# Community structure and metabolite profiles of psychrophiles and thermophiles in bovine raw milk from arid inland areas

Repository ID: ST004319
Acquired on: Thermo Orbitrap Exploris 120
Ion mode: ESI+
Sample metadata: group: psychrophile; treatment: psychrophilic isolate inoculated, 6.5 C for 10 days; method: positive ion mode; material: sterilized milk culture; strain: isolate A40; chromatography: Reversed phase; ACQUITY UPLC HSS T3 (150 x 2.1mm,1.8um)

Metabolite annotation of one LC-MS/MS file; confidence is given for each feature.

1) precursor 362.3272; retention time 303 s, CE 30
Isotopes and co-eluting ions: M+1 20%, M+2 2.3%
- DOMINANT (over 25%): 362.327 [C20H44NO4+ (precursor)]
- INTERMEDIATE (5 to 25%): 132.102 [C6H14NO2+], 194.139 [C8H20NO4+]
- MINOR (up to 5%): 256.264 [C16H34NO+], 176.129 [C8H18NO3+], 274.273, 318.301 [C18H40NO3+ (loss of C2H4O)], 57.070 [C4H9+], 275.281, 138.059
ID: Composition C20H44NO4+; not identified further. Class: Organooxygen compounds.

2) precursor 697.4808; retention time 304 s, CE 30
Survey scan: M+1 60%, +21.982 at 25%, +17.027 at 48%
- DOMINANT (over 25%): 337.274 [C21H37O3+], 599.504 [C39H67O4+ (loss of H3PO4)], 81.070 [C6H9+], 95.086 [C7H11+], 600.512 [C39H68O4+•], 109.102 [C8H13+], 363.877, 121.102 [C9H13+], 479.513, 119.086 [C9H11+], 246.186
ID: C39H70O8P+; most likely C39H69O8P as [M+H]+. No structure assigned. Class: Glycerophospholipids.

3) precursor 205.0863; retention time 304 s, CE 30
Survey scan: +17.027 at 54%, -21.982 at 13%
- DOMINANT (over 25%): 149.023 [C8H5O3+ (loss of C4H8)]
- INTERMEDIATE (5 to 25%): 91.042, 169.104, 78.898
ID: Composition C12H13O3+; not identified further.
Ranked candidates for C12H14O4 [M+H-H2O]+: Monobutyl phthalate, CCCCOC(=O)c1ccccc1C(=O)O, p=0.12 | other, p=0.88

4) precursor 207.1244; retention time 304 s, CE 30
- DOMINANT (over 25%): 165.113 [C8H13N4+ (loss of C2H2O)], 148.087 [C8H10N3+ (loss of C2H5NO)]
- INTERMEDIATE (5 to 25%): 166.098 [C8H12N3O+ (loss of C2H3N)], 115.964, 149.059 [C7H7N3O+•], 124.087 [C6H10N3+ (loss of C4H5NO)], 207.123 [C10H15N4O+ (precursor)], 126.922, 49.901
ID: Composition C10H15N4O+; not identified further.

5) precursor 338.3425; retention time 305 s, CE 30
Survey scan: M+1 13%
- DOMINANT (over 25%): 83.086 [C6H11+], 338.343 [C22H44NO+ (precursor)], 97.101 [C7H13+], 95.086 [C7H11+], 69.070 [C5H9+], 123.118 [C9H15+], 81.070 [C6H9+], 261.261, 71.086 [C5H11+], 135.117 [C10H15+], 57.070 [C4H9+], 119.069, 53.943, 286.724
ID: Composition C22H44NO+; not identified further.

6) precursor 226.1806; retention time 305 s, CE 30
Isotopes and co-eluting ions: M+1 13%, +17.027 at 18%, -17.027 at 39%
- DOMINANT (over 25%): 81.070 [C6H9+], 180.176 [C12H22N+ (loss of CH2O2)], 121.102 [C9H13+], 163.149 [C12H19+ (loss of CH5NO2)], 93.070 [C7H9+], 55.054 [C4H7+], 95.086 [C7H11+], 64.918, 156.862
ID: Composition C13H24NO2+; not identified further.
Ranked candidates for C13H23NO2 [M+H]+: C#CCCCCCCCCCC(N)C(=O)O (in silico), p=0.06 | 1-amino-4-cyclohexylcyclohexane-1-carboxylic acid, NC1(C(=O)O)CCC(C2CCCCC2)CC1, p=0.05 | other, p=0.89

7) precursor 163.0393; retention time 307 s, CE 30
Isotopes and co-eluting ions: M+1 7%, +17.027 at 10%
- DOMINANT (over 25%): 163.039 [C9H7O3+ (precursor)]
- INTERMEDIATE (5 to 25%): 133.029 [C8H5O2+ (loss of CH2O)], 135.045 [C8H7O2+ (loss of CO)], 113.964
- MINOR (up to 5%): 124.891
ID: C9H7O3+; most likely C9H6O3 as [M+H]+. No structure assigned.
Ranked candidates: 4-Methylphthalic anhydride, Cc1ccc2c(c1)C(=O)OC2=O as [M+H]+, p=0.22 | 3-hydroxy-4-methoxy-3H-2-benzofuran-1-one, COc1cccc2c1C(O)OC2=O as [M+H-H2O]+, p=0.08 | other, p=0.70

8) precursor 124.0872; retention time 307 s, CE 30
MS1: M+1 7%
- DOMINANT (over 25%): 124.087 [C6H10N3+ (precursor)], 42.034 [C2H4N+ (loss of C4H6N2)]
- MINOR (up to 5%): 83.061 [C4H7N2+ (loss of C2H3N)], 59.049, 96.044, 43.037
ID: C6H10N3+; most likely C6H9N3 as [M+H]+. No structure assigned.
Ranked candidates for C6H9N3 [M+H]+: 2,4,6-trimethyl-1,3,5-triazine, Cc1nc(C)nc(C)n1, p=0.26 | 3,3'-Iminobispropanenitrile, N#CCCNCCC#N, p=0.10 | 2,5-dimethylpyrimidin-4-amine, Cc1ncc(C)c(N)n1, p=0.03 | other, p=0.61

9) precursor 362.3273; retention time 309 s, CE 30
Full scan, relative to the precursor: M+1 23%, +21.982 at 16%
- DOMINANT (over 25%): 362.327 [C20H44NO4+ (precursor)], 256.264 [C16H34NO+]
- INTERMEDIATE (5 to 25%): 300.291 [C18H38NO2+ (loss of C2H6O2)], 344.316 [C20H42NO3+ (loss of H2O)], 257.267
- MINOR (up to 5%): 88.076 [C4H10NO+], 102.091, 123.116, 57.070, 98.010
ID: C20H44NO4+; most likely C20H43NO4 as [M+H]+. No structure assigned.
Ranked candidates for C20H43NO4 [M+H]+: CCCCCCCCCCCCN(CCO)CCOCCOCCO (in silico), p=0.15 | CCCCCCCCCCCCN(CCOCCO)CCOCCO, p=0.06 | other, p=0.79

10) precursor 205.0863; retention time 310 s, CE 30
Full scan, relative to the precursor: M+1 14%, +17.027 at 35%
- DOMINANT (over 25%): 149.024 [C8H5O3+ (loss of C4H8)]
- INTERMEDIATE (5 to 25%): 80.043, 91.901, 103.847
ID: Composition C12H13O3+; not identified further.
Ranked candidates for C12H14O4 [M+H-H2O]+: Monobutyl phthalate, CCCCOC(=O)c1ccccc1C(=O)O, p=0.14 | other, p=0.86

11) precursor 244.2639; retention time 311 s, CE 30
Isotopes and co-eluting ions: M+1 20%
- DOMINANT (over 25%): 244.264 [C15H34NO+ (precursor)], 62.060 [C2H8NO+], 57.070 [C4H9+], 71.086 [C5H11+]
- INTERMEDIATE (5 to 25%): 85.101 [C6H13+]
- MINOR (up to 5%): 224.750, 110.007, 203.124
ID: Composition C15H34NO+; not identified further.

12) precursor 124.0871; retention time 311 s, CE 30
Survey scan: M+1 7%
- DOMINANT (over 25%): 124.087 [C6H10N3+ (precursor)], 42.034 [C2H4N+ (loss of C4H6N2)]
- MINOR (up to 5%): 83.061 [C4H7N2+ (loss of C2H3N)], 59.049, 96.045
ID: C6H10N3+; most likely C6H9N3 as [M+H]+. No structure assigned.
Ranked candidates for C6H9N3 [M+H]+: 2,4,6-trimethyl-1,3,5-triazine, Cc1nc(C)nc(C)n1, p=0.43 | 3,3'-Iminobispropanenitrile, N#CCCNCCC#N, p=0.10 | 2,5-dimethylpyrimidin-4-amine, Cc1ncc(C)c(N)n1, p=0.03 | other, p=0.44

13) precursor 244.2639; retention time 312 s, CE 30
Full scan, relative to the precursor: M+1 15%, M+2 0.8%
- DOMINANT (over 25%): 244.264 [C15H34NO+ (precursor)], 62.060 [C2H8NO+], 57.070 [C4H9+], 71.086 [C5H11+], 85.101 [C6H13+]
- INTERMEDIATE (5 to 25%): 58.073
- MINOR (up to 5%): 72.089, 63.063, 86.105, 59.049, 120.081
ID: Composition C15H34NO+; not identified further.

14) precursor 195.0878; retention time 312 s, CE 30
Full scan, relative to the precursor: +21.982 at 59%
- DOMINANT (over 25%): 153.077 [C6H9N4O+ (loss of C2H2O)], 135.044
- INTERMEDIATE (5 to 25%): 58.065 [C3H8N+], 67.030 [C3H3N2+], 89.060, 126.973, 154.082, 131.951, 179.987, 45.034 [C2H5O+], 154.967, 111.027
ID: Composition C8H11N4O2+; not identified further.

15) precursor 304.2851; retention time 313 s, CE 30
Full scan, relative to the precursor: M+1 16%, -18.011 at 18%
- DOMINANT (over 25%): 304.286 [C17H38NO3+ (precursor)], 122.081 [C4H12NO3+], 71.086 [C5H11+], 74.060 [C3H8NO+], 57.070 [C4H9+], 85.101 [C6H13+], 58.065 [C3H8N+], 256.263 [C16H34NO+ (loss of CH4O2)]
- INTERMEDIATE (5 to 25%): 56.050 [C3H6N+], 139.818
ID: Composition C17H38NO3+; not identified further.

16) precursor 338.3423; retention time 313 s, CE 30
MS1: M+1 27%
- DOMINANT (over 25%): 69.070 [C5H9+], 83.086 [C6H11+], 338.341 [C22H44NO+ (precursor)], 57.070 [C4H9+], 97.101 [C7H13+], 125.097 [C8H13O+], 95.086 [C7H11+], 55.054 [C4H7+], 71.086 [C5H11+], 319.184, 99.913, 101.893
ID: Composition C22H44NO+; not identified further.

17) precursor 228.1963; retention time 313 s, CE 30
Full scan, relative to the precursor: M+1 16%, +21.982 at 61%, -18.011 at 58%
- DOMINANT (over 25%): 95.086 [C7H11+], 109.101 [C8H13+], 81.070 [C6H9+], 97.102 [C7H13+], 83.086 [C6H11+], 175.149 [C13H19+ (loss of 2 H2O + NH3)]
ID: Composition C13H26NO2+; not identified further.

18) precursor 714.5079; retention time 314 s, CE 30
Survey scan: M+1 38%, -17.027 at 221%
- DOMINANT (over 25%): 599.506, 95.086 [C7H11+], 123.118 [C9H15+], 81.070 [C6H9+], 218.236, 109.102 [C8H13+], 95.118, 260.753
- INTERMEDIATE (5 to 25%): 95.919
ID: Composition C39H73NO8P+; not identified further. Class: Glycerophospholipids.
